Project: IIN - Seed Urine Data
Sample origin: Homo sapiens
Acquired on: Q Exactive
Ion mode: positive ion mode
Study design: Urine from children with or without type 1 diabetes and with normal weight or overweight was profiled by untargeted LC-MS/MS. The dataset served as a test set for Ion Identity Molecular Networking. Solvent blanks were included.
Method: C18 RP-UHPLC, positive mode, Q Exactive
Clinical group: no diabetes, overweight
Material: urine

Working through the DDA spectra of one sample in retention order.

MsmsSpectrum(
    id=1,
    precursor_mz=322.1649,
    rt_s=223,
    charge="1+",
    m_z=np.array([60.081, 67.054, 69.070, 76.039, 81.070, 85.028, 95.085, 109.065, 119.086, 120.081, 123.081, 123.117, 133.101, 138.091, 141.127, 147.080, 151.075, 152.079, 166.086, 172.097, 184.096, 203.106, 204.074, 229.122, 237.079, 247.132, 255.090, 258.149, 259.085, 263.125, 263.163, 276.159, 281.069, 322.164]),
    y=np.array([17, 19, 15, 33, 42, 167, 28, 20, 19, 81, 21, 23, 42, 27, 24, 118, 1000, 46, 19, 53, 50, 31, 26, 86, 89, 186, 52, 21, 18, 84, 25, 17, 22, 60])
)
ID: Composition C17H24NO5+; not identified further. Likely class: Carboxylic acids and derivatives. Estimated probability 1.00.
Annotated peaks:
81.070: C6H9+
85.028: C4H5O2+
120.081: C8H10N+
133.101: C10H13+
147.080: C10H11O+
151.075: C9H11O2+
172.097: C8H14NO3+
184.096: C9H14NO3+
229.122: C15H17O2+ loss of C2H7NO3
247.132: C15H19O3+ loss of C2H5NO2
322.164: precursor

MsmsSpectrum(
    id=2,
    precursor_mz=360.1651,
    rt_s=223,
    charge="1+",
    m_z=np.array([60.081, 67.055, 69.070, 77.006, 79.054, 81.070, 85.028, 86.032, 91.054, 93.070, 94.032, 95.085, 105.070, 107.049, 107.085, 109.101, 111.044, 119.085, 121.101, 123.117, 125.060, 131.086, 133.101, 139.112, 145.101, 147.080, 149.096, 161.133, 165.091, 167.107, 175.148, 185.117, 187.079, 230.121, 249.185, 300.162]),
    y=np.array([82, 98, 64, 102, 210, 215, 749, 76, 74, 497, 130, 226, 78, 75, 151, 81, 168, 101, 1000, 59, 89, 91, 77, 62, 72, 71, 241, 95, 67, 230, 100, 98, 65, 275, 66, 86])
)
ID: Ion C16H26NO8+, likely [M+NH4]+ of C16H22O8; structure open. Estimated probability 0.96.
Annotated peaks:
67.055: C5H7+
69.070: C5H9+
79.054: C6H7+
81.070: C6H9+
85.028: C4H5O2+
91.054: C7H7+
93.070: C7H9+
95.085: C7H11+
105.070: C8H9+
107.049: C7H7O+
107.085: C8H11+
109.101: C8H13+
111.044: C6H7O2+
119.085: C9H11+
121.101: C9H13+
123.117: C9H15+
125.060: C7H9O2+
131.086: C10H11+
133.101: C10H13+
139.112: C9H15O+
145.101: C11H13+
147.080: C10H11O+
149.096: C10H13O+
161.133: C12H17+
165.091: C10H13O2+
167.107: C10H15O2+
175.148: C13H19+
185.117: C10H17O3+

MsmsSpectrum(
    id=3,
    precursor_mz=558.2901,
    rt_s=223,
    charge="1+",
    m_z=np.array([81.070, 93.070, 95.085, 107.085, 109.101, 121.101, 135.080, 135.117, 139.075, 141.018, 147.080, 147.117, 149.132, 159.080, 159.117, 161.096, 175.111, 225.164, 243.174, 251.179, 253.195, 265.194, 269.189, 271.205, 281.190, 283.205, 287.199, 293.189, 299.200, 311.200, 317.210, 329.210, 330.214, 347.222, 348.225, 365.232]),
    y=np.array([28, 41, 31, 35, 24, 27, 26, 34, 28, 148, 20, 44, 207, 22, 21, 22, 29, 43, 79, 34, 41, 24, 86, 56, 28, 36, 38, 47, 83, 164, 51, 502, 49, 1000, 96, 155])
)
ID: Ion C27H44NO11+, likely [M+NH4]+ of C27H40O11; structure open. Likely class: Steroids and steroid derivatives. Estimated probability 0.95.
Annotated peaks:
93.070: C7H9+
141.018: C6H5O4+
147.117: C11H15+
149.132: C11H17+
225.164: C17H21+
243.174: C17H23O+
253.195: C19H25+
269.189: C19H25O+
271.205: C19H27O+
293.189: C21H25O+
299.200: C20H27O2+
317.210: C20H29O3+
329.210: C21H29O3+
347.222: C21H31O4+
365.232: C21H33O5+
Chance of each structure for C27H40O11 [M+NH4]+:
30% CC12CCC(OC3OC(C(=O)O)C(O)C(O)C3O)CC1CCC1C2C(=O)CC2(C)C1CCC2(O)C(=O)CO
19% CC12CCC(O)CC1CCC1C2C(=O)CC2(C)C1CCC2(O)C(=O)COC1OC(C(=O)O)C(O)C(O)C1O
51% not listed

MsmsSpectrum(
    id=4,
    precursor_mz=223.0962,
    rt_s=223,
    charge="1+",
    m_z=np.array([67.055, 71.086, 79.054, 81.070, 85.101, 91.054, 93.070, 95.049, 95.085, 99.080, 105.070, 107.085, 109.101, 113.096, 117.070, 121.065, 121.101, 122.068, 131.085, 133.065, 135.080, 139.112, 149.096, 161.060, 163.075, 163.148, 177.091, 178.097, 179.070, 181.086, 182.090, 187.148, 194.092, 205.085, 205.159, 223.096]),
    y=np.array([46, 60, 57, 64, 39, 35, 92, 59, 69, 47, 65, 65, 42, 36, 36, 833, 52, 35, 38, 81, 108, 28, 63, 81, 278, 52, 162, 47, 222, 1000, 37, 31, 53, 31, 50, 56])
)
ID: Composition C12H15O4+; not identified further. Estimated probability 1.00.
Annotated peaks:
67.055: C5H7+
71.086: C5H11+
79.054: C6H7+
81.070: C6H9+
93.070: C7H9+
95.049: C6H7O+
95.085: C7H11+
99.080: C6H11O+
105.070: C8H9+
107.085: C8H11+
109.101: C8H13+
121.065: C8H9O+
121.101: C9H13+
133.065: C9H9O+ loss of C3H6O3
135.080: C9H11O+ loss of C3H4O3
149.096: C10H13O+ loss of C2H2O3
161.060: C10H9O2+ loss of C2H6O2
163.075: C10H11O2+ loss of C2H4O2
177.091: C11H13O2+ loss of CH2O2
179.070: C10H11O3+ loss of C2H4O
181.086: C10H13O3+ loss of C2H2O
223.096: precursor

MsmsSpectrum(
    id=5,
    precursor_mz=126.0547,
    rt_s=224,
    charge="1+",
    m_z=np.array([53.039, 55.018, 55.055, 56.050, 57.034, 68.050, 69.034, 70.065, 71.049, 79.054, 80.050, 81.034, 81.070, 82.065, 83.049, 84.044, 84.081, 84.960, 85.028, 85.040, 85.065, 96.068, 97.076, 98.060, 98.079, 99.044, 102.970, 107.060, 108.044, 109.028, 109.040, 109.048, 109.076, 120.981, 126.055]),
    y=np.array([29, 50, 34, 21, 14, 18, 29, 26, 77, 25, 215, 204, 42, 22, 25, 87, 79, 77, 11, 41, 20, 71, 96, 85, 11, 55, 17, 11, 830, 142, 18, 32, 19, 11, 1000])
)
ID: Composition C6H8NO2+; not identified further. Estimated probability 0.99.
Annotated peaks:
55.018: C3H3O+ loss of C3H5NO
55.055: C4H7+ loss of C2HNO2
71.049: C4H7O+ loss of C2HNO
80.050: C5H6N+ loss of CH2O2
81.034: C5H5O+ loss of CH3NO
84.044: C4H6NO+ loss of C2H2O
98.060: C5H8NO+ loss of CO
99.044: C5H7O2+ loss of HCN
108.044: C6H6NO+ loss of H2O
109.028: C6H5O2+ loss of NH3
126.055: precursor

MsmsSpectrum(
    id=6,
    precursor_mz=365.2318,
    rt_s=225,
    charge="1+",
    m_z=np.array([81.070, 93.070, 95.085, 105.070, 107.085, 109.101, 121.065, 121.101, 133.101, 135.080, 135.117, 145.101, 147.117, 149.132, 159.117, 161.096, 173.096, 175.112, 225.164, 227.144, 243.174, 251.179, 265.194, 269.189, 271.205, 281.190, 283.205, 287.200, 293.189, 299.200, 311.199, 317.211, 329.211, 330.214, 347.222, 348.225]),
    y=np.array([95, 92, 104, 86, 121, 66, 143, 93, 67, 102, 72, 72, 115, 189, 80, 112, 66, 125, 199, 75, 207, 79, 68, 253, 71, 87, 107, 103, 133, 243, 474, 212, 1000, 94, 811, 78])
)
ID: Composition C21H33O5+; not identified further. Likely class: Steroids and steroid derivatives. Estimated probability 1.00. May be an in-source fragment of 3.
Annotated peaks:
81.070: C6H9+
93.070: C7H9+
95.085: C7H11+
105.070: C8H9+
107.085: C8H11+
109.101: C8H13+
121.065: C8H9O+
121.101: C9H13+
133.101: C10H13+
135.080: C9H11O+
135.117: C10H15+
145.101: C11H13+
147.117: C11H15+
149.132: C11H17+
159.117: C12H15+
161.096: C11H13O+
173.096: C12H13O+
175.112: C12H15O+
243.174: C17H23O+
251.179: C19H23+
265.194: C20H25+
269.189: C19H25O+ loss of C2H8O4
271.205: C19H27O+ loss of C2H6O4
281.190: C20H25O+ loss of CH8O4
283.205: C20H27O+ loss of CH6O4
287.200: C19H27O2+ loss of C2H6O3
293.189: C21H25O+ loss of H8O4
299.200: C20H27O2+ loss of CH6O3
311.199: C21H27O2+ loss of 3 H2O
317.211: C20H29O3+ loss of CH4O2
329.211: C21H29O3+ loss of 2 H2O
347.222: C21H31O4+ loss of H2O

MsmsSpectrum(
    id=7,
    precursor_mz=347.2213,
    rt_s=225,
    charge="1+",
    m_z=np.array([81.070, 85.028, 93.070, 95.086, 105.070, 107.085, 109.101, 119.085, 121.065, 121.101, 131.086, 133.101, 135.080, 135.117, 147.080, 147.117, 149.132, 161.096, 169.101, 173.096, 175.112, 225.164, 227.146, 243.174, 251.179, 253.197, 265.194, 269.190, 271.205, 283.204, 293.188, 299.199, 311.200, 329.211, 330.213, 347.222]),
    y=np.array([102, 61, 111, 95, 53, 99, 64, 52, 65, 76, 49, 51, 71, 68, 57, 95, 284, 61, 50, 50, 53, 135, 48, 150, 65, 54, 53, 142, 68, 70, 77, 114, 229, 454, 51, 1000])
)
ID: Composition C21H31O4+; not identified further. Likely class: Steroids and steroid derivatives. Estimated probability 1.00.
Annotated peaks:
81.070: C6H9+
85.028: C4H5O2+
93.070: C7H9+
95.086: C7H11+
105.070: C8H9+
107.085: C8H11+
109.101: C8H13+
119.085: C9H11+
121.065: C8H9O+
121.101: C9H13+
131.086: C10H11+
133.101: C10H13+
135.080: C9H11O+
135.117: C10H15+
147.080: C10H11O+
147.117: C11H15+
149.132: C11H17+
161.096: C11H13O+
169.101: C13H13+
173.096: C12H13O+
175.112: C12H15O+
225.164: C17H21+
243.174: C17H23O+
251.179: C19H23+ loss of C2H8O4
265.194: C20H25+ loss of CH6O4
269.190: C19H25O+ loss of C2H6O3
271.205: C19H27O+ loss of C2H4O3
283.204: C20H27O+ loss of CH2O2 + H2O
299.199: C20H27O2+ loss of CH4O2
311.200: C21H27O2+ loss of 2 H2O
329.211: C21H29O3+ loss of H2O
347.222: precursor

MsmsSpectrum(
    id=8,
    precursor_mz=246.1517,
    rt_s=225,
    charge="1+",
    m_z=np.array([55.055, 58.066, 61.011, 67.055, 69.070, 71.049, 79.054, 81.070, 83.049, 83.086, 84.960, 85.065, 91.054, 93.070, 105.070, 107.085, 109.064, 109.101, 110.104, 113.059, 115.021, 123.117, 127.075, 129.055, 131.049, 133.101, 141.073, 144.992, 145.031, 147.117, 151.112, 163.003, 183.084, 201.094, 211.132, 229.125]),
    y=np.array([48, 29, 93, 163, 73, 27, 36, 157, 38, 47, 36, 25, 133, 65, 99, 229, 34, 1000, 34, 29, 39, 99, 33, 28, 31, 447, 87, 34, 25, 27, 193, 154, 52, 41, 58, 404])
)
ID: Composition C12H24NO2S+; not identified further. Estimated probability 0.97.
Annotated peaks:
55.055: C4H7+
61.011: C2H5S+
67.055: C5H7+
69.070: C5H9+
81.070: C6H9+
83.086: C6H11+
91.054: C7H7+
93.070: C7H9+
105.070: C8H9+
107.085: C8H11+
109.101: C8H13+
123.117: C9H15+
133.101: C10H13+
141.073: C8H13S+
151.112: C10H15O+ loss of C2H9NOS
183.084: C10H15OS+ loss of C2H9NO
201.094: C10H17O2S+ loss of C2H7N
229.125: C12H21O2S+ loss of NH3

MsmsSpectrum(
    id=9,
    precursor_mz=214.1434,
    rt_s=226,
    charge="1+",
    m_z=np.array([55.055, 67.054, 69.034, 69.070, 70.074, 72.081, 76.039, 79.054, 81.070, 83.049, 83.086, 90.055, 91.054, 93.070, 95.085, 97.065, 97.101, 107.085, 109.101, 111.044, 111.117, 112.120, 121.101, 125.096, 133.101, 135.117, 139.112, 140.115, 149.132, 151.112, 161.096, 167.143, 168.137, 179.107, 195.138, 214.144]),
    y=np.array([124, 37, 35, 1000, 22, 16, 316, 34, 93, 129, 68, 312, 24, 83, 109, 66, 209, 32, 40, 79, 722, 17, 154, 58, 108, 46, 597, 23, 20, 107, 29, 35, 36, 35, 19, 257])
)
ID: Composition C11H20NO3+; not identified further. Likely class: Carboxylic acids and derivatives. Estimated probability 1.00.
Annotated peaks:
55.055: C4H7+
69.070: C5H9+
76.039: C2H6NO2+
81.070: C6H9+
83.049: C5H7O+
83.086: C6H11+
90.055: C3H8NO2+
93.070: C7H9+
95.085: C7H11+
97.065: C6H9O+
97.101: C7H13+
109.101: C8H13+
111.044: C6H7O2+
111.117: C8H15+
121.101: C9H13+ loss of C2H7NO3
125.096: C8H13O+ loss of C3H7NO2
133.101: C10H13+ loss of CH7NO3
135.117: C10H15+ loss of CH5NO3
139.112: C9H15O+ loss of C2H5NO2
151.112: C10H15O+ loss of CH5NO2
214.144: precursor

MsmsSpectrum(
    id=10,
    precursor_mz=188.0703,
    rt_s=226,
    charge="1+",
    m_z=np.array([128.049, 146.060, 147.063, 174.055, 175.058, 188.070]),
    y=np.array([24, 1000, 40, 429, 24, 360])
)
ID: Composition C11H10NO2+; not identified further. Estimated probability 1.00.
Annotated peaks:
146.060: C9H8NO+ loss of C2H2O
174.055: C10H8NO2+ loss of CH2
188.070: precursor

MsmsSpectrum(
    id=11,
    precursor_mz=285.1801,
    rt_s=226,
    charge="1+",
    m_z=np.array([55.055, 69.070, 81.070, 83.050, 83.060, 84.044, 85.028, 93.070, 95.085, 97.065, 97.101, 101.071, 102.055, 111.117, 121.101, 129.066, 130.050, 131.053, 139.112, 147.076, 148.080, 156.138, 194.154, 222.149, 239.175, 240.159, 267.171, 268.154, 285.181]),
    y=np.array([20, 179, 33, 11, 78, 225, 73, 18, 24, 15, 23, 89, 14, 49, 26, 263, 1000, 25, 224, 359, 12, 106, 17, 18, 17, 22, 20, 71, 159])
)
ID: Composition C14H25N2O4+; not identified further. Likely class: Carboxylic acids and derivatives. Estimated probability 1.00.
Annotated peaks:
69.070: C5H9+
83.060: C4H7N2+
84.044: C4H6NO+
85.028: C4H5O2+
101.071: C4H9N2O+
111.117: C8H15+
129.066: C5H9N2O2+
130.050: C5H8NO3+
139.112: C9H15O+
147.076: C5H11N2O3+
156.138: C9H18NO+
268.154: C14H22NO4+ loss of NH3
285.181: precursor

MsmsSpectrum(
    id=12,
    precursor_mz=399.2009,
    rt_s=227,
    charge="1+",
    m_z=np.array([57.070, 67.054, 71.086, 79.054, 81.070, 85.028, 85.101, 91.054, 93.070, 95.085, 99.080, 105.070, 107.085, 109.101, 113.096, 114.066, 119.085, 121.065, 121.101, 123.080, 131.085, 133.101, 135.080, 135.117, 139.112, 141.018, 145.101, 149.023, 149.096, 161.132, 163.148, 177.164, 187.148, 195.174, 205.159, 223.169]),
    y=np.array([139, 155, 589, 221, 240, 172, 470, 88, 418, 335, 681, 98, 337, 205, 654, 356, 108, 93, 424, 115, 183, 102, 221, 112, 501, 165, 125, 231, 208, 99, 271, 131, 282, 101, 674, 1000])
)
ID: Composition C20H31O8+; not identified further. Estimated probability 0.93.
Annotated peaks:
57.070: C4H9+
67.054: C5H7+
71.086: C5H11+
79.054: C6H7+
81.070: C6H9+
85.028: C4H5O2+
85.101: C6H13+
91.054: C7H7+
93.070: C7H9+
95.085: C7H11+
99.080: C6H11O+
105.070: C8H9+
107.085: C8H11+
109.101: C8H13+
113.096: C7H13O+
119.085: C9H11+
121.065: C8H9O+
121.101: C9H13+
123.080: C8H11O+
131.085: C10H11+
133.101: C10H13+
135.080: C9H11O+
135.117: C10H15+
139.112: C9H15O+
141.018: C6H5O4+
145.101: C11H13+
149.023: C8H5O3+
149.096: C10H13O+
161.132: C12H17+
163.148: C12H19+
177.164: C13H21+
187.148: C14H19+
195.174: C13H23O+
205.159: C14H21O+
223.169: C14H23O2+

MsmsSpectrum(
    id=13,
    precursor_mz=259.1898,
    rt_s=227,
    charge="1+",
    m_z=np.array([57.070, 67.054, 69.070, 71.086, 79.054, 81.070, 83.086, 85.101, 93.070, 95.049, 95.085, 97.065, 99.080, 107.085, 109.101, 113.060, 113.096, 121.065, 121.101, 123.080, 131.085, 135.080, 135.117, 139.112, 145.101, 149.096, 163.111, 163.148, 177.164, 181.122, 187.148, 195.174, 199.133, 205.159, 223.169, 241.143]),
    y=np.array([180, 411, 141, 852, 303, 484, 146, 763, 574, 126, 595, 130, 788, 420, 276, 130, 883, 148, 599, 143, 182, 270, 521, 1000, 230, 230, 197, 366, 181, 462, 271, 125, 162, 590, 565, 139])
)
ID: Formula only (level 4): C14H26O4, [M+H]+.
Annotated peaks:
57.070: C4H9+
67.054: C5H7+
69.070: C5H9+
71.086: C5H11+
79.054: C6H7+
81.070: C6H9+
83.086: C6H11+
85.101: C6H13+
93.070: C7H9+
95.049: C6H7O+
95.085: C7H11+
97.065: C6H9O+
99.080: C6H11O+
107.085: C8H11+
109.101: C8H13+
113.060: C6H9O2+
113.096: C7H13O+
121.065: C8H9O+
121.101: C9H13+
123.080: C8H11O+
131.085: C10H11+
135.080: C9H11O+
135.117: C10H15+
139.112: C9H15O+
145.101: C11H13+
163.111: C11H15O+ loss of C3H12O3
163.148: C12H19+ loss of C2H8O4
177.164: C13H21+ loss of CH6O4
181.122: C11H17O2+ loss of C3H10O2
187.148: C14H19+ loss of H8O4
195.174: C13H23O+ loss of CH2O2 + H2O
199.133: C11H19O3+ loss of C3H8O
205.159: C14H21O+ loss of 3 H2O
223.169: C14H23O2+ loss of 2 H2O

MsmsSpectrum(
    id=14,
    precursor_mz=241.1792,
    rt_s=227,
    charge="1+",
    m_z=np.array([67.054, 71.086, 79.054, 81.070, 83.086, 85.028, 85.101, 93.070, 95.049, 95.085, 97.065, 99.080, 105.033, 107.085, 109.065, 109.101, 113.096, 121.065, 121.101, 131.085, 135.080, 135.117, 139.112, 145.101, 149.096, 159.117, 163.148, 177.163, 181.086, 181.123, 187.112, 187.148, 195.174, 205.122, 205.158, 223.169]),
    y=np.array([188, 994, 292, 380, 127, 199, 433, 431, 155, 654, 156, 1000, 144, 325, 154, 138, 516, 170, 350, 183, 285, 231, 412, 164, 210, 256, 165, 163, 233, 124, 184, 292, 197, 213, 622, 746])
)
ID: Composition C14H25O3+; not identified further. Estimated probability 0.99.
Annotated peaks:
67.054: C5H7+
71.086: C5H11+
79.054: C6H7+
81.070: C6H9+
83.086: C6H11+
85.028: C4H5O2+
85.101: C6H13+
93.070: C7H9+
95.049: C6H7O+
95.085: C7H11+
97.065: C6H9O+
99.080: C6H11O+
105.033: C7H5O+
107.085: C8H11+
109.065: C7H9O+
109.101: C8H13+
113.096: C7H13O+
121.065: C8H9O+
121.101: C9H13+
131.085: C10H11+
135.117: C10H15+
139.112: C9H15O+
145.101: C11H13+ loss of C3H12O3
159.117: C12H15+ loss of C2H10O3
163.148: C12H19+ loss of C2H6O3
177.163: C13H21+ loss of CH2O2 + H2O
181.123: C11H17O2+ loss of C3H8O
187.148: C14H19+ loss of 3 H2O
195.174: C13H23O+ loss of CH2O2
205.158: C14H21O+ loss of 2 H2O
223.169: C14H23O2+ loss of H2O

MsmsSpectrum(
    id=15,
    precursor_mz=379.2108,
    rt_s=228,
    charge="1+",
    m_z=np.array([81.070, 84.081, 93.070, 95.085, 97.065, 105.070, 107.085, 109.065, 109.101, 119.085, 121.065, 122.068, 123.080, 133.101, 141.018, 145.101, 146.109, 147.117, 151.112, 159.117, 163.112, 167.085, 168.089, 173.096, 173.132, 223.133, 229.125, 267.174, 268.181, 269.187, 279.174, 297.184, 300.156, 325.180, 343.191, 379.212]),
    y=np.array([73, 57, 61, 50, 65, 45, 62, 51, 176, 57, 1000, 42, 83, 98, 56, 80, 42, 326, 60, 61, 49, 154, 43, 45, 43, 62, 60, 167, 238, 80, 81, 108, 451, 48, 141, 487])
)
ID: Ion C21H31O6+, likely [M+H]+ of C21H30O6; structure open. Likely class: Steroids and steroid derivatives. Estimated probability 0.75.
Annotated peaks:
81.070: C6H9+
93.070: C7H9+
95.085: C7H11+
97.065: C6H9O+
105.070: C8H9+
107.085: C8H11+
109.065: C7H9O+
109.101: C8H13+
119.085: C9H11+
121.065: C8H9O+
123.080: C8H11O+
133.101: C10H13+
141.018: C6H5O4+
145.101: C11H13+
147.117: C11H15+
151.112: C10H15O+
159.117: C12H15+
163.112: C11H15O+
167.085: C13H11+
173.096: C12H13O+
173.132: C13H17+
223.133: C13H19O3+
267.174: C19H23O+
268.181: C19H24O+•
279.174: C20H23O+
297.184: C20H25O2+ loss of CH6O4
300.156: C15H24O6+•
325.180: C21H25O3+ loss of 3 H2O
343.191: C21H27O4+ loss of 2 H2O
379.212: precursor
Chance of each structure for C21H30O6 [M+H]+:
23% CC12CCC(=O)C=C1CCC1C2C(O)CC2(C)C1CCC2(O)C(=O)C(O)O
8% CC12CCC(=O)C=C1CCC1C2C(O)CC23COC(O)(CO)C2(O)CCC13
5% 18-hydroxycortisol, CC12CCC(=O)C=C1CCC1C2C(O)CC2(CO)C1CCC2(O)C(=O)CO
4% CC12CCC(=O)C=C1CCC1C2C(O)(O)CC2(C)C1CCC2(O)C(=O)CO
3% CC12CCC(=O)C=C1CCC1C2C(O)CC2(C)C(O)(C(=O)CO)CCC12O
57% not listed

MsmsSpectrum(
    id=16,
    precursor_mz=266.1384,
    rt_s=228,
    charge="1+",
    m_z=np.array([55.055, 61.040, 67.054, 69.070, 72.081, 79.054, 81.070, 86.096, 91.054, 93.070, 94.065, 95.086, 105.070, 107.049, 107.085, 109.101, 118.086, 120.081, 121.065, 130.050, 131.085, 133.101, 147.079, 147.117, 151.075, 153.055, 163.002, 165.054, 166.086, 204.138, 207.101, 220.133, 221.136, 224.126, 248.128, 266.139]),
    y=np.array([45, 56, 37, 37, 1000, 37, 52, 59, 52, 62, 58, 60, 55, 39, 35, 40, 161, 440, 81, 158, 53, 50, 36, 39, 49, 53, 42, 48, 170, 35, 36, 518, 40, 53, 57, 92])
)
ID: Composition C14H20NO4+; not identified further. Likely class: Carboxylic acids and derivatives. Estimated probability 0.99.
Annotated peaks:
55.055: C4H7+
72.081: C4H10N+
81.070: C6H9+
86.096: C5H12N+
91.054: C7H7+
93.070: C7H9+
94.065: C6H8N+
95.086: C7H11+
105.070: C8H9+
118.086: C5H12NO2+
120.081: C8H10N+
121.065: C8H9O+
130.050: C5H8NO3+
131.085: C10H11+
133.101: C10H13+
151.075: C9H11O2+
153.055: C8H9O3+
165.054: C9H9O3+
166.086: C9H12NO2+
220.133: C13H18NO2+ loss of CH2O2
248.128: C14H18NO3+ loss of H2O
266.139: precursor

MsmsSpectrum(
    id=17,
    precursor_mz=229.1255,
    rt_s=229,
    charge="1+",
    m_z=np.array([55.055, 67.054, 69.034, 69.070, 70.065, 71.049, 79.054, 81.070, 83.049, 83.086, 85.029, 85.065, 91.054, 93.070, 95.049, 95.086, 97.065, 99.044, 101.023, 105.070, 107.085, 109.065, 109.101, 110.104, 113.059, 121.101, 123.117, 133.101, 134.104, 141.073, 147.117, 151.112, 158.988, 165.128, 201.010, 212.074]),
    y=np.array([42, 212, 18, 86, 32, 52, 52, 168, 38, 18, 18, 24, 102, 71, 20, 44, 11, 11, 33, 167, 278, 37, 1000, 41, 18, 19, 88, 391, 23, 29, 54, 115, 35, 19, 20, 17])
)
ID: Composition C12H21O2S+; not identified further. Estimated probability 0.97.
Annotated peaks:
55.055: C4H7+
67.054: C5H7+
69.070: C5H9+
71.049: C4H7O+
79.054: C6H7+
81.070: C6H9+
91.054: C7H7+
93.070: C7H9+
95.086: C7H11+
105.070: C8H9+
107.085: C8H11+
109.101: C8H13+
123.117: C9H15+
133.101: C10H13+ loss of C2H8O2S
147.117: C11H15+ loss of CH6O2S
151.112: C10H15O+ loss of C2H6OS

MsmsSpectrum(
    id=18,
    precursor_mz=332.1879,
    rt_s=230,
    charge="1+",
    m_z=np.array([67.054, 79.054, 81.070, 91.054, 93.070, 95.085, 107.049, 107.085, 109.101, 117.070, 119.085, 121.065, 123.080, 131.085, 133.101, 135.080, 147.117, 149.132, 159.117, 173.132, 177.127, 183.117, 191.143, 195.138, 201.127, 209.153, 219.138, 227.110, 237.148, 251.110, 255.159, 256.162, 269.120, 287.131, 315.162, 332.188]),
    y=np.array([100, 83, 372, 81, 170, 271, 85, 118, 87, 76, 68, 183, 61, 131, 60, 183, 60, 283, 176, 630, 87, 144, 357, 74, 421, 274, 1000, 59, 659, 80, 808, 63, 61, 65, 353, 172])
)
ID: Composition C16H30NO4S+; not identified further. Estimated probability 0.90.
Annotated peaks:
67.054: C5H7+
79.054: C6H7+
81.070: C6H9+
91.054: C7H7+
93.070: C7H9+
95.085: C7H11+
107.049: C7H7O+
107.085: C8H11+
109.101: C8H13+
117.070: C9H9+
119.085: C9H11+
121.065: C8H9O+
123.080: C8H11O+
131.085: C10H11+
133.101: C10H13+
135.080: C9H11O+
147.117: C11H15+
149.132: C11H17+
159.117: C12H15+
173.132: C13H17+
177.127: C12H17O+
183.117: C14H15+
191.143: C13H19O+
195.138: C12H19O2+
201.127: C14H17O+
209.153: C13H21O2+
219.138: C14H19O2+
227.110: C12H19O2S+
237.148: C14H21O3+ loss of C2H9NOS
251.110: C14H19O2S+ loss of C2H11NO2
255.159: C14H23O4+ loss of C2H7NS
269.120: C14H21O3S+ loss of C2H9NO
287.131: C14H23O4S+ loss of C2H7N
315.162: C16H27O4S+ loss of NH3
332.188: precursor
